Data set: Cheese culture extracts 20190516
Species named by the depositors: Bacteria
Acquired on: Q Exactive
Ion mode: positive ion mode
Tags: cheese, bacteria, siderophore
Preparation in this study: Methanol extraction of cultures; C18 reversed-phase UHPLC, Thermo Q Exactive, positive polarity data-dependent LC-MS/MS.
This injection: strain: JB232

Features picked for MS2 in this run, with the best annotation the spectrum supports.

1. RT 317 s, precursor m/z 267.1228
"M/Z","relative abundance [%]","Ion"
"71.050","11","C4H7O+"
"83.049","12","C5H7O+"
"91.956","6",""
"101.060","7","C5H9O2+"
"107.049","100","C7H7O+"
"107.851","6",""
"201.145","7",""
"267.123","41","precursor"
The ion is C14H19O5+.

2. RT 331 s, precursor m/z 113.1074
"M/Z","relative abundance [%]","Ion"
"56.050","6","C3H6N+"
"57.070","7","C4H9+"
"58.066","12","C3H8N+"
"70.065","69","C4H8N+"
"71.086","5","C5H11+"
"71.930","25",""
"72.081","9","C4H10N+"
"72.937","32",""
"79.055","6",""
"90.948","18",""
"96.081","65","C6H10N+"
"108.959","4",""
"113.107","100","precursor"
Ion C6H13N2+, likely [M+H]+ of C6H12N2; structure open.

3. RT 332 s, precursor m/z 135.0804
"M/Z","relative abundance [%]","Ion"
"76.928","4",""
"79.054","5","C6H7+"
"91.054","8","C7H7+"
"105.070","9","C8H9+"
"107.086","100","C8H11+"
"108.089","3",""
"109.065","5","C7H9O+"
"126.956","7",""
"135.081","13","precursor"
The ion is C9H11O+. Class: Benzene and substituted derivatives.

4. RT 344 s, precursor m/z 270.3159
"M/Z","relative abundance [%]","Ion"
"69.069","5","C5H9+"
"186.222","47","C12H28N+"
"187.225","8",""
"200.112","6",""
"240.961","6",""
"270.315","100","precursor"
The ion is C18H40N+. Class: Organonitrogen compounds.

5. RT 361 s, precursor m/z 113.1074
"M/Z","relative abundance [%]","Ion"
"55.055","3","C4H7+"
"56.050","3",""
"57.070","8","C4H9+"
"58.066","14","C3H8N+"
"67.055","3",""
"68.025","3",""
"70.065","73","C4H8N+"
"71.086","5","C5H11+"
"71.930","11",""
"72.081","4","C4H10N+"
"72.937","21",""
"79.055","3",""
"90.948","12",""
"96.081","69","C6H10N+"
"113.107","100","precursor"
Ion C6H13N2+, likely [M+H]+ of C6H12N2; structure open.

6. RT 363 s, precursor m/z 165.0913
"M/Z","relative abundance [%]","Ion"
"54.953","5",""
"107.049","6","C7H7O+"
"109.101","11","C8H13+"
"119.086","66","C9H11+"
"119.123","6",""
"120.089","8",""
"123.081","12","C8H11O+"
"124.088","8",""
"137.060","100","C8H9O2+"
"137.096","55","C9H13O+"
"147.080","48","C10H11O+"
"165.091","72","precursor"
The ion is C10H13O2+.

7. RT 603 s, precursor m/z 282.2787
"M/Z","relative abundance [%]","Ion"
"69.070","7","C5H9+"
"95.086","8","C7H11+"
"99.962","5",""
"239.008","6",""
"282.279","100","precursor"
The ion is C18H36NO+.

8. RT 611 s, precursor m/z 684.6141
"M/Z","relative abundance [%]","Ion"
"57.070","71","C4H9+"
"67.055","14","C5H7+"
"69.070","24","C5H9+"
"71.046","7",""
"71.049","37","C4H7O+"
"71.086","92","C5H11+"
"81.070","33","C6H9+"
"83.086","31","C6H11+"
"85.101","35","C6H13+"
"95.086","52","C7H11+"
"97.101","20","C7H13+"
"99.081","46","C6H11O+"
"109.101","34","C8H13+"
"111.117","6","C8H15+"
"123.117","14","C9H15+"
"137.133","10","C10H17+"
"221.227","5","C16H29+"
"239.237","12","C16H31O+"
"261.257","5",""
"383.316","53","C23H43O4+"
"411.348","100","C25H47O4+"
"412.352","13",""
"438.382","5",""
"439.380","15","C27H51O4+"
"551.503","21","C35H67O4+"
"579.534","11","C37H71O4+"
Level 3: TG 38:0 | C41H78O6 | [M+NH4]+.

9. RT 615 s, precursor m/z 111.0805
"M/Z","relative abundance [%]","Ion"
"53.039","3","C4H5+"
"55.055","16","C4H7+"
"57.034","4","C3H5O+"
"68.995","6",""
"81.070","4","C6H9+"
"81.953","3",""
"83.049","6","C5H7O+"
"83.086","6","C6H11+"
"90.868","4",""
"91.055","8",""
"93.070","26","C7H9+"
"95.062","4",""
"111.081","100","precursor"
The ion is C7H11O+.

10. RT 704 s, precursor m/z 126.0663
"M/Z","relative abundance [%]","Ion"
"53.919","2",""
"81.070","5",""
"84.045","6","C4H6NO+"
"84.056","2","C3H6N3+"
"85.040","3","C3H5N2O+"
"97.065","2",""
"116.972","2",""
"126.066","100","precursor"
The ion is C5H8N3O+.

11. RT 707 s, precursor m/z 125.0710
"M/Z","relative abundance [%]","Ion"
"83.061","1","C4H7N2+"
"84.045","31","C4H6NO+"
"107.060","2","C6H7N2+"
"125.071","100","precursor"
The ion is C6H9N2O+.

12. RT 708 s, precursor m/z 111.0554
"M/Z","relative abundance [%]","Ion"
"55.055","1",""
"59.061","1",""
"68.050","2","C4H6N+"
"68.995","1",""
"69.045","2","C3H5N2+"
"70.029","25","C3H4NO+"
"70.065","7",""
"71.033","1",""
"83.060","9","C4H7N2+"
"84.044","4","C4H6NO+"
"87.004","3",""
"93.045","2","C5H5N2+"
"93.070","1",""
"95.050","1",""
"111.055","100","precursor"
The ion is C5H7N2O+.
